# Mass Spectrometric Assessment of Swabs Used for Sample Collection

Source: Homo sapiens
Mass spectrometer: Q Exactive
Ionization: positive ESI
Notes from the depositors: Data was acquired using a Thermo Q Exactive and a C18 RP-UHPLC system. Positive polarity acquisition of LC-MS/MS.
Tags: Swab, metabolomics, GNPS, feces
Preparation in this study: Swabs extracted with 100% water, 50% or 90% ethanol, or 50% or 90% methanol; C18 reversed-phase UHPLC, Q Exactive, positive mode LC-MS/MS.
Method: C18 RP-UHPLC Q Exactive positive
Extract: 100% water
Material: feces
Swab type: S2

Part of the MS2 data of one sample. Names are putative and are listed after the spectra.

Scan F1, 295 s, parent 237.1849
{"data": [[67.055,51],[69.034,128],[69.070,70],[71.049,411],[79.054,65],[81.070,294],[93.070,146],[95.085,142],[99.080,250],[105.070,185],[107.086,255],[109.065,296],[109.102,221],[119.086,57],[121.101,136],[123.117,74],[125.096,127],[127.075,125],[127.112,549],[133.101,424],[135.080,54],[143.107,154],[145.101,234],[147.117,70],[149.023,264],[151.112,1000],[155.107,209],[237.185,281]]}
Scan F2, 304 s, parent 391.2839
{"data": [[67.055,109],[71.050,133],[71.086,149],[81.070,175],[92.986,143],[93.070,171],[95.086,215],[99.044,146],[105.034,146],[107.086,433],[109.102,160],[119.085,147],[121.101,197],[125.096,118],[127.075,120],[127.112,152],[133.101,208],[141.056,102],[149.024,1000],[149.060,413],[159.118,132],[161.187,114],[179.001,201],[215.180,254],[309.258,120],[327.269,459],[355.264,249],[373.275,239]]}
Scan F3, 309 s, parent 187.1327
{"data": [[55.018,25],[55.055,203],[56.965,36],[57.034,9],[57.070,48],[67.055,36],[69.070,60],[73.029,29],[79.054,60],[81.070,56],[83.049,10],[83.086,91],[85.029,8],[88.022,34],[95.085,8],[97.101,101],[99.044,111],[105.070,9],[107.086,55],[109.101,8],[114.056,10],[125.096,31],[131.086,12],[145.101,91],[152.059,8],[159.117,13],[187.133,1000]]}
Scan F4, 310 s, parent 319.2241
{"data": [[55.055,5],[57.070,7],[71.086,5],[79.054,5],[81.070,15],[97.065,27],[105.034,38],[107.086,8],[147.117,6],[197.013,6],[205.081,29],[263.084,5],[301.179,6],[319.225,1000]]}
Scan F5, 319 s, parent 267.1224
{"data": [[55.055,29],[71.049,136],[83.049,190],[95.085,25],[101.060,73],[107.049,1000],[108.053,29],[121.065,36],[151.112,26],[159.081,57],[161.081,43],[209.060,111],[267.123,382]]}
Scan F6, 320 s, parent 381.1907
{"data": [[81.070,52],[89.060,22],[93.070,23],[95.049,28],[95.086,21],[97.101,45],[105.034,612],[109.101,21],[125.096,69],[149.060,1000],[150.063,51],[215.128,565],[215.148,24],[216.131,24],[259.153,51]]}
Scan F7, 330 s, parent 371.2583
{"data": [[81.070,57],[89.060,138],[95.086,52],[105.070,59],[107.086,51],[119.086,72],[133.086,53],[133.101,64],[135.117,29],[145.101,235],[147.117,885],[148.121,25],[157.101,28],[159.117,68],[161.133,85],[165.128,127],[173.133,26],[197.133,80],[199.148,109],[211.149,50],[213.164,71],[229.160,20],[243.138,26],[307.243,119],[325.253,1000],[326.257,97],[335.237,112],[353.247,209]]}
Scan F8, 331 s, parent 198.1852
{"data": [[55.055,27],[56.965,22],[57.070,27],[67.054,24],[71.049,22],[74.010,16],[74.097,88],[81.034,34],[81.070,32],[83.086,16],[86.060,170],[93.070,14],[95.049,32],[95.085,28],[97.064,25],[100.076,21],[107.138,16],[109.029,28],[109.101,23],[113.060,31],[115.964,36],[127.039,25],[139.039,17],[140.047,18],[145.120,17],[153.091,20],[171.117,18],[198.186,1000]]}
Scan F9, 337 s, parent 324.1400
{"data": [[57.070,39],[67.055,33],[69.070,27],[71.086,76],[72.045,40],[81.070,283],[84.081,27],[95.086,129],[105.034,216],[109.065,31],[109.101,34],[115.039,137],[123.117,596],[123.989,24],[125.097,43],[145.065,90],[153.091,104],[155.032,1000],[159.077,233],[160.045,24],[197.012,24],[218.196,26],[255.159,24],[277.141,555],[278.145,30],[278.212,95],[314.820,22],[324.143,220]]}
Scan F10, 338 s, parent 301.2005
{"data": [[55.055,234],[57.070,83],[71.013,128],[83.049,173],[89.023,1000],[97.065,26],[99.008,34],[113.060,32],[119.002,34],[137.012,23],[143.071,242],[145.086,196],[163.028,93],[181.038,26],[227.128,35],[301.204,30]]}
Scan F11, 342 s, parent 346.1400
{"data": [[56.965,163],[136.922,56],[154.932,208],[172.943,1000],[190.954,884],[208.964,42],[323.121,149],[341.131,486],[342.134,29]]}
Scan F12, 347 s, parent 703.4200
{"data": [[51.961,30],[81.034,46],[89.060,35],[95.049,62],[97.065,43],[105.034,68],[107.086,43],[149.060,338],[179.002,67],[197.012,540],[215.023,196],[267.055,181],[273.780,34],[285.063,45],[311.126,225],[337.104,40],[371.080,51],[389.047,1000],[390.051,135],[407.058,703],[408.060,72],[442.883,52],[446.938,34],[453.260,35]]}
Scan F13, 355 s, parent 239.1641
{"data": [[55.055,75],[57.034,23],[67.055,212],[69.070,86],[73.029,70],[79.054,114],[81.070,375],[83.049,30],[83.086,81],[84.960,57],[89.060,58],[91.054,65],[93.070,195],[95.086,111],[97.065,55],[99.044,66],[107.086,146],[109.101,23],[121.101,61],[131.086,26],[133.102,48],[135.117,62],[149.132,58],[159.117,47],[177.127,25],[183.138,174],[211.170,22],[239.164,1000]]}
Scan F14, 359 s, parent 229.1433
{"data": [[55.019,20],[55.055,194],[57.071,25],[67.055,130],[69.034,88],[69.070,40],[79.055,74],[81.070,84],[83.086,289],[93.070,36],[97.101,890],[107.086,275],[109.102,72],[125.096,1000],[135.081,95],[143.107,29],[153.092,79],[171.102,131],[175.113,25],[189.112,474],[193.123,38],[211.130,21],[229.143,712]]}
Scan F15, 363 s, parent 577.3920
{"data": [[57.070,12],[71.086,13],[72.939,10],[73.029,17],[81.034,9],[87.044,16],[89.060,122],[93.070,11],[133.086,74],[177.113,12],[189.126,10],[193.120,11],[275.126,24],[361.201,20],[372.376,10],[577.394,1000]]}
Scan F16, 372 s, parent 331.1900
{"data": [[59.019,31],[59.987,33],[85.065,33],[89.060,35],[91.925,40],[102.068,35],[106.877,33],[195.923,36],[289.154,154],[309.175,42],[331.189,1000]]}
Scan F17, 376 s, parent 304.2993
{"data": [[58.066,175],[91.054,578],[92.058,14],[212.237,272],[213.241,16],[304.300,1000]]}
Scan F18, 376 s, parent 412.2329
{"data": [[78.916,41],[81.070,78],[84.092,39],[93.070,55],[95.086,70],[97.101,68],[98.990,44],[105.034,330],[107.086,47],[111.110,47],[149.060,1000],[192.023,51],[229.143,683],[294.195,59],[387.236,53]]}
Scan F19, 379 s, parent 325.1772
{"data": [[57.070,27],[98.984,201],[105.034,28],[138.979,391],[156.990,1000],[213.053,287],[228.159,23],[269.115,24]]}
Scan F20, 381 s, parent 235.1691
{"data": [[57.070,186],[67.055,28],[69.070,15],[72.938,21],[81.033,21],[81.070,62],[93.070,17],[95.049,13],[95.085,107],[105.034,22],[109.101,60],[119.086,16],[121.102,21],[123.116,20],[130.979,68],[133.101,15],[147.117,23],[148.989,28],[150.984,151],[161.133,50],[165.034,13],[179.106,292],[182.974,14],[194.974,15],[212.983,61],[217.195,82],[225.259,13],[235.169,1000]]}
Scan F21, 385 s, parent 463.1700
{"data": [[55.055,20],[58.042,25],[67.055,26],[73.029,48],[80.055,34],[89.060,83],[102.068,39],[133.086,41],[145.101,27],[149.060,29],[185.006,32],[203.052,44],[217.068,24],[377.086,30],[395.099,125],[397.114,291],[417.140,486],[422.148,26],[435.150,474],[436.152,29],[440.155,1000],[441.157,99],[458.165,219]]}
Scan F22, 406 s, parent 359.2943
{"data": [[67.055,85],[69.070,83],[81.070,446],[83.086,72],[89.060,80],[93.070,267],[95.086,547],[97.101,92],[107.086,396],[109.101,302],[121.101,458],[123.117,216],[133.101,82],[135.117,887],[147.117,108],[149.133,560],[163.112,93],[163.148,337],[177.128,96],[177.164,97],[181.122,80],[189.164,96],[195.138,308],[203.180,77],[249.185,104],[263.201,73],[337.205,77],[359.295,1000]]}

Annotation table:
F1 (237.1849): Composition C15H25O2+; not identified further.
Fragment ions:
237.185: C15H25O2+ (precursor)
155.107: C9H15O2+ (loss of C6H10)
151.112: C10H15O+ (loss of C5H10O)
147.117: C11H15+ (loss of C4H10O2)
143.107: C8H15O2+ (loss of C7H10)
135.080: C9H11O+
133.101: C10H13+
127.112: C8H15O+
127.075: C7H11O2+
125.096: C8H13O+
123.117: C9H15+
121.101: C9H13+
119.086: C9H11+
109.102: C8H13+
109.065: C7H9O+
107.086: C8H11+
105.070: C8H9+
99.080: C6H11O+
95.085: C7H11+
93.070: C7H9+
81.070: C6H9+
79.054: C6H7+
71.049: C4H7O+
69.070: C5H9+
69.034: C4H5O+
67.055: C5H7+
F2 (391.2839): Composition C24H39O4+; not identified further.
Fragment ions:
373.275: C24H37O3+ (loss of H2O)
355.264: C24H35O2+ (loss of 2 H2O)
327.269: C23H35O+ (loss of CH2O2 + H2O)
309.258: C23H33+ (loss of CH6O4)
215.180: C16H23+
149.060: C9H9O2+
149.024: C8H5O3+
141.056: C7H9O3+
133.101: C10H13+
127.112: C8H15O+
127.075: C7H11O2+
125.096: C8H13O+
121.101: C9H13+
119.085: C9H11+
109.102: C8H13+
107.086: C8H11+
105.034: C7H5O+
99.044: C5H7O2+
95.086: C7H11+
93.070: C7H9+
81.070: C6H9+
71.086: C5H11+
71.050: C4H7O+
67.055: C5H7+
F3 (187.1327): Composition C10H19O3+; not identified further.
Fragment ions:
187.133: C10H19O3+ (precursor)
125.096: C8H13O+ (loss of C2H6O2)
109.101: C8H13+ (loss of C2H6O3)
107.086: C8H11+ (loss of C2H8O3)
105.070: C8H9+ (loss of C2H10O3)
99.044: C5H7O2+ (loss of C5H12O)
97.101: C7H13+ (loss of C3H6O3)
95.085: C7H11+ (loss of C3H8O3)
85.029: C4H5O2+
83.086: C6H11+
83.049: C5H7O+
81.070: C6H9+
79.054: C6H7+
73.029: C3H5O2+
69.070: C5H9+
67.055: C5H7+
57.070: C4H9+
57.034: C3H5O+
55.055: C4H7+
55.018: C3H3O+
F4 (319.2241): Composition C18H32NaO3+; not identified further. This ion alone may not settle the call.
Fragment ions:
319.225: C18H32NaO3+ (precursor)
147.117: C11H15+
107.086: C8H11+
105.034: C7H5O+
97.065: C6H9O+
81.070: C6H9+
79.054: C6H7+
71.086: C5H11+
57.070: C4H9+
55.055: C4H7+
F5 (267.1224): Level 3: related to the [M+H-H2O]+ ion of Phomopsolid B, CC=C(C)C(=O)OC1C=CC(=O)OC1C=CC(O)C(C)O, with -C (-12.0000 Da). That gives C14H19O5+. The formula is firmer than the structure.
Fragment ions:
267.123: C14H19O5+ (precursor)
121.065: C8H9O+
107.049: C7H7O+
101.060: C5H9O2+
83.049: C5H7O+
71.049: C4H7O+
55.055: C4H7+
F6 (381.1907): Likely formula C20H28O7 ([M+H]+, ion C20H29O7+). Class: Benzene and substituted derivatives.
Fragment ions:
215.128: C11H19O4+
149.060: C9H9O2+
125.096: C8H13O+
105.034: C7H5O+
97.101: C7H13+
81.070: C6H9+
Chance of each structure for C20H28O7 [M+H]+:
O=C(O)CCCCCCCC(=O)OCCOCCOC(=O)c1ccccc1 (in silico) 0.20
none of these 0.80
F7 (371.2583): Composition C24H35O3+; not identified further. Class: Steroids and steroid derivatives.
Fragment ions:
353.247: C24H33O2+ (loss of H2O)
335.237: C24H31O+ (loss of 2 H2O)
325.253: C23H33O+ (loss of CH2O2)
307.243: C23H31+ (loss of CH2O2 + H2O)
213.164: C16H21+
211.149: C16H19+
199.148: C15H19+
197.133: C15H17+
165.128: C11H17O+
161.133: C12H17+
159.117: C12H15+
147.117: C11H15+
145.101: C11H13+
133.101: C10H13+
119.086: C9H11+
107.086: C8H11+
105.070: C8H9+
95.086: C7H11+
81.070: C6H9+
F8 (198.1852): Composition C12H24NO+; not identified further.
Fragment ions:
198.186: C12H24NO+ (precursor)
109.101: C8H13+ (loss of C4H11NO)
100.076: C5H10NO+ (loss of C7H14)
97.064: C6H9O+
95.085: C7H11+
95.049: C6H7O+
93.070: C7H9+
86.060: C4H8NO+
83.086: C6H11+
81.070: C6H9+
81.034: C5H5O+
74.097: C4H12N+
71.049: C4H7O+
67.054: C5H7+
57.070: C4H9+
55.055: C4H7+
F9 (324.1400): Likely formula C14H23NO6 ([M+Na]+, ion C14H23NNaO6+). Class: Fatty Acyls.
Fragment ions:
324.143: C14H23NNaO6+ (precursor)
155.032: C5H8NaO4+
153.091: C9H13O2+
145.065: C10H9O+
125.097: C8H13O+
123.117: C9H15+
115.039: C5H7O3+
105.034: C7H5O+
95.086: C7H11+
81.070: C6H9+
72.045: C3H6NO+
71.086: C5H11+
F10 (301.2005): Composition C16H29O5+; not identified further. Class: Fatty Acyls.
Fragment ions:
301.204: C16H29O5+ (precursor)
145.086: C7H13O3+
143.071: C7H11O3+
89.023: C3H5O3+
83.049: C5H7O+
71.013: C3H3O2+
57.070: C4H9+
55.055: C4H7+
Chance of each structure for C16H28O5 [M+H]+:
C=C(C)COC(CC(=O)OCCCC)C(=O)OCCCC (in silico) 0.07
C=CCCOC(CC(=O)OCCCC)C(=O)OCCCC (in silico) 0.03
none of these 0.90
F11 (346.1400): Not annotated.
F12 (703.4200): No annotation.
F13 (239.1641): Composition C14H23O3+; not identified further.
Fragment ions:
239.164: C14H23O3+ (precursor)
211.170: C13H23O2+ (loss of CO)
183.138: C11H19O2+ (loss of C3H4O)
177.127: C12H17O+ (loss of C2H6O2)
159.117: C12H15+ (loss of C2H8O3)
149.132: C11H17+ (loss of C3H6O3)
135.117: C10H15+
133.102: C10H13+
131.086: C10H11+
121.101: C9H13+
109.101: C8H13+
107.086: C8H11+
99.044: C5H7O2+
97.065: C6H9O+
95.086: C7H11+
93.070: C7H9+
91.054: C7H7+
83.086: C6H11+
83.049: C5H7O+
81.070: C6H9+
79.054: C6H7+
73.029: C3H5O2+
69.070: C5H9+
67.055: C5H7+
57.034: C3H5O+
55.055: C4H7+
F14 (229.1433): Composition C12H21O4+; not identified further.
Fragment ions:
229.143: C12H21O4+ (precursor)
189.112: C9H17O4+ (loss of C3H4)
171.102: C9H15O3+ (loss of C3H6O)
153.092: C9H13O2+ (loss of C3H8O2)
135.081: C9H11O+ (loss of C3H10O3)
125.096: C8H13O+
109.102: C8H13+
107.086: C8H11+
97.101: C7H13+
83.086: C6H11+
81.070: C6H9+
79.055: C6H7+
69.070: C5H9+
69.034: C4H5O+
67.055: C5H7+
55.055: C4H7+
Chance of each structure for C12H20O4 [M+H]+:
1,5-dioxacyclotetradecane-6,14-dione, O=C1CCCCCCCC(=O)OCCCO1 0.38
2-methyl-1,4-dioxacyclotridecane-5,13-dione, CC1COC(=O)CCCCCCCC(=O)O1 0.12
none of these 0.50
F15 (577.3920): Likely formula C28H58O10 ([M+Na]+, ion C28H58NaO10+). Class: Organooxygen compounds. This ion alone may not settle the call.
Fragment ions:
577.394: C28H58NaO10+ (precursor)
177.113: C8H17O4+
133.086: C6H13O3+
93.070: C7H9+
89.060: C4H9O2+
87.044: C4H7O2+
81.034: C5H5O+
73.029: C3H5O2+
71.086: C5H11+
57.070: C4H9+
F16 (331.1900): Unassigned.
F17 (304.2993): Benzododecinium, CCCCCCCCCCCC[N+](C)(C)Cc1ccccc1 or a close isomer (C21H38N, [M]+). Class: Benzene and substituted derivatives.
Fragment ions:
304.300: C21H38N+ (precursor)
212.237: C14H30N+ (loss of C7H8)
91.054: C7H7+
58.066: C3H8N+
Chance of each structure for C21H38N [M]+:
Benzododecinium, CCCCCCCCCCCC[N+](C)(C)Cc1ccccc1 0.97
none of these 0.03
F18 (412.2329): Likely formula C21H30O7 ([M+NH4]+, ion C21H34NO7+). Class: Benzene and substituted derivatives.
Fragment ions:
229.143: C12H21O4+
149.060: C9H9O2+
107.086: C8H11+
105.034: C7H5O+
97.101: C7H13+
95.086: C7H11+
93.070: C7H9+
81.070: C6H9+
Chance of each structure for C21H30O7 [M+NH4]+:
O=C(O)CCCCCCCCC(=O)OCCOCCOC(=O)c1ccccc1 (in silico) 0.12
none of these 0.88
F19 (325.1772): Likely formula C14H29O6P ([M+H]+, ion C14H30O6P+). Class: Organic phosphonic acids and derivatives.
Fragment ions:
213.053: C6H14O6P+
156.990: C2H6O6P+
138.979: C2H4O5P+
98.984: H4O4P+
F20 (235.1691): Composition C15H23O2+; not identified further.
Fragment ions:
235.169: C15H23O2+ (precursor)
179.106: C11H15O2+ (loss of C4H8)
161.133: C12H17+ (loss of C3H6O2)
147.117: C11H15+ (loss of C4H8O2)
133.101: C10H13+
123.116: C9H15+
121.102: C9H13+
119.086: C9H11+
109.101: C8H13+
105.034: C7H5O+
95.085: C7H11+
95.049: C6H7O+
93.070: C7H9+
81.070: C6H9+
81.033: C5H5O+
69.070: C5H9+
67.055: C5H7+
57.070: C4H9+
Chance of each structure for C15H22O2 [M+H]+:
3,5-Ditert-butyl-4-hydroxybenzaldehyde, CC(C)(C)c1cc(C=O)cc(C(C)(C)C)c1O 0.10
3,5-Di-tert-butylsalicylaldehyde, CC(C)(C)c1cc(C=O)c(O)c(C(C)(C)C)c1 0.05
none of these 0.85
F21 (463.1700): No confident match or formula.
F22 (359.2943): Lithocholic acid, C24H40O3, [M+H-H2O]+, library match (level 2). SMILES CC(CCC(=O)O)C1CCC2C3CCC4CC(O)CCC4(C)C3CCC12C. (Steroids and steroid derivatives).
Fragment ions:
359.295: C24H39O2+ (precursor)
263.201: C17H27O2+ (loss of C7H12)
249.185: C16H25O2+
203.180: C15H23+
195.138: C12H19O2+
189.164: C14H21+
181.122: C11H17O2+
177.164: C13H21+
177.128: C12H17O+
163.148: C12H19+
163.112: C11H15O+
149.133: C11H17+
147.117: C11H15+
135.117: C10H15+
133.101: C10H13+
123.117: C9H15+
121.101: C9H13+
109.101: C8H13+
107.086: C8H11+
97.101: C7H13+
95.086: C7H11+
93.070: C7H9+
83.086: C6H11+
81.070: C6H9+
69.070: C5H9+
67.055: C5H7+
